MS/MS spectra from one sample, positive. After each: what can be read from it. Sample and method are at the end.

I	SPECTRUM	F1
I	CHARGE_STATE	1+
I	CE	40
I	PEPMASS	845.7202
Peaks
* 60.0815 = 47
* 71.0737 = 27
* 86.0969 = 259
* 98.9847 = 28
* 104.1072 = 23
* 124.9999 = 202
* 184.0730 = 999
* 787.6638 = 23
Unassigned. Retention 13.4 min.

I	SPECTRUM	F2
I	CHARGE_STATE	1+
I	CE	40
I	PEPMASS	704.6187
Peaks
* 57.0708 = 75 [C4H9+]
* 60.0816 = 999
* 69.0705 = 37
* 85.1018 = 61 [C6H13+]
* 86.0971 = 64
* 88.1127 = 104
* 89.0603 = 180
* 93.8869 = 33
* 121.0712 = 37
* 133.0857 = 72
* 184.0735 = 176 [C9H12O4+•]
* 313.2737 = 148 [C19H37O3+]
* 646.4507 = 51
Formula only (level 4): ion C44H82NO5+; adduct uncertain. Retention 13.5 min.

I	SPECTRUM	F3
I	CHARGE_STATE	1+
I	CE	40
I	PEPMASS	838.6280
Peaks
* 60.0816 = 82 [C3H10N+]
* 67.0550 = 178 [C5H7+]
* 69.0706 = 115 [C5H9+]
* 71.0736 = 164
* 71.0862 = 126 [C5H11+]
* 81.0706 = 180 [C6H9+]
* 83.0862 = 76 [C6H11+]
* 86.0970 = 955 [C5H12N+]
* 88.1126 = 72 [C5H14N+]
* 93.0704 = 48 [C7H9+]
* 95.0862 = 149 [C7H11+]
* 97.1014 = 57 [C7H13+]
* 109.1016 = 49 [C8H13+]
* 124.9998 = 205
* 146.9816 = 911 [C2H5NaO4P+]
* 184.0730 = 999
* 185.0770 = 75
* 633.5796 = 114 [C39H78NaO4+]
* 653.5468 = 45
* 655.5628 = 510
* 779.5533 = 419
* 838.6274 = 641 [C46H90NNaO8P+ (precursor)]
Ion formula C46H90NNaO8P+; adduct and structure open. Another ion of the same compound would help confirm this. Retention 13.5 min.

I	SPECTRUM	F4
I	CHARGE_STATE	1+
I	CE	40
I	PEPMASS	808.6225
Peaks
* 57.0344 = 96 [C3H5O+]
* 57.0707 = 390 [C4H9+]
* 60.0816 = 84 [C3H10N+]
* 67.0550 = 38
* 69.0705 = 28
* 71.0862 = 309 [C5H11+]
* 79.0548 = 38
* 81.0705 = 57 [C6H9+]
* 83.0860 = 24
* 85.1017 = 203 [C6H13+]
* 86.0969 = 314 [C5H12N+]
* 87.1002 = 33
* 88.1125 = 40
* 91.0548 = 43 [C7H7+]
* 93.0703 = 28
* 98.9845 = 56 [H4O4P+]
* 124.9998 = 233 [C2H6O4P+]
* 184.0730 = 999 [C5H15NO4P+]
* 185.0763 = 86
* 186.0775 = 31
* 356.2955 = 28
* 667.6018 = 681 [C45H79O3+ loss of C2H8NO4P]
Formula only (level 4): ion C47H87NO7P+; adduct uncertain. Retention 13.5 min.

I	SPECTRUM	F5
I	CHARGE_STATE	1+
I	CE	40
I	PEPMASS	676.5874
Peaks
* 57.0708 = 89 [C4H9+]
* 67.0550 = 91 [C5H7+]
* 69.0706 = 60 [C5H9+]
* 71.0861 = 66 [C5H11+]
* 81.0703 = 94 [C6H9+]
* 84.0814 = 37
* 85.1017 = 38
* 88.1126 = 999
* 91.0547 = 74 [C7H7+]
* 93.0703 = 70 [C7H9+]
* 95.0861 = 92 [C7H11+]
* 102.1278 = 57
* 105.0703 = 86 [C8H9+]
* 119.0854 = 70 [C9H11+]
* 203.1799 = 92 [C15H23+]
* 269.2255 = 61
* 287.2374 = 73 [C20H31O+]
* 308.2952 = 45 [C20H38NO+]
* 337.8996 = 38
* 355.3194 = 339
* 361.2709 = 63
* 375.3177 = 48
Ion formula C42H78NO5+; adduct and structure open. Retention 13.8 min.

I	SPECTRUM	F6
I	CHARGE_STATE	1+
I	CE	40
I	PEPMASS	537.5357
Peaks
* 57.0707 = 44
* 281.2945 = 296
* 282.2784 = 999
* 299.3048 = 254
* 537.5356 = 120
Not annotated. Retention 14.0 min.

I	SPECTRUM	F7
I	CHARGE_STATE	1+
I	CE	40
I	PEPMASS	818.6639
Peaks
* 60.0816 = 59 [C3H10N+]
* 71.0736 = 33
* 86.0969 = 284 [C5H12N+]
* 87.1002 = 33
* 98.9845 = 33
* 124.9998 = 205 [C2H6O4P+]
* 184.0730 = 999 [C5H15NO4P+]
* 185.0764 = 111
* 186.0774 = 74
Fragments are those of a phosphatidylcholine. Mass fits PC 38:0, C46H92NO8P, as [M+H]+. Retention 14.1 min.

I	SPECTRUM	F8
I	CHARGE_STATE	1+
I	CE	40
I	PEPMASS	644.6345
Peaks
* 55.0550 = 54 [C4H7+]
* 56.0502 = 45 [C3H6N+]
* 57.0706 = 36
* 67.0549 = 77 [C5H7+]
* 69.0705 = 41 [C5H9+]
* 79.0547 = 54 [C6H7+]
* 81.0705 = 62 [C6H9+]
* 82.0656 = 241 [C5H8N+]
* 88.1124 = 88 [C5H14N+]
* 89.0600 = 39
* 93.0702 = 45 [C7H9+]
* 95.0856 = 59 [C7H11+]
* 96.0813 = 48 [C6H10N+]
* 133.0865 = 30
* 252.2682 = 58 [C17H34N+]
* 262.2523 = 564 [C18H32N+]
* 264.2679 = 999 [C18H34N+]
* 278.2834 = 33
* 280.2624 = 54
* 282.2795 = 94 [C18H36NO+]
* 626.6230 = 30
* 644.6312 = 83 [C43H82NO2+ (precursor)]
Fragments are those of a ceramide. Mass fits Cer 43:2;O2, C43H83NO3, as [M+H-H2O]+. Retention 14.4 min.

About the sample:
Source: Mus musculus
Acquired on: Thermo Q Exactive Plus Orbitrap
Genotype: Fgf21 floxed control (wild type)
Treatment: sham surgery (control)
Time: 3 days post-surgery
Material: heart
Method: positive ion mode, reversed phase C18
Run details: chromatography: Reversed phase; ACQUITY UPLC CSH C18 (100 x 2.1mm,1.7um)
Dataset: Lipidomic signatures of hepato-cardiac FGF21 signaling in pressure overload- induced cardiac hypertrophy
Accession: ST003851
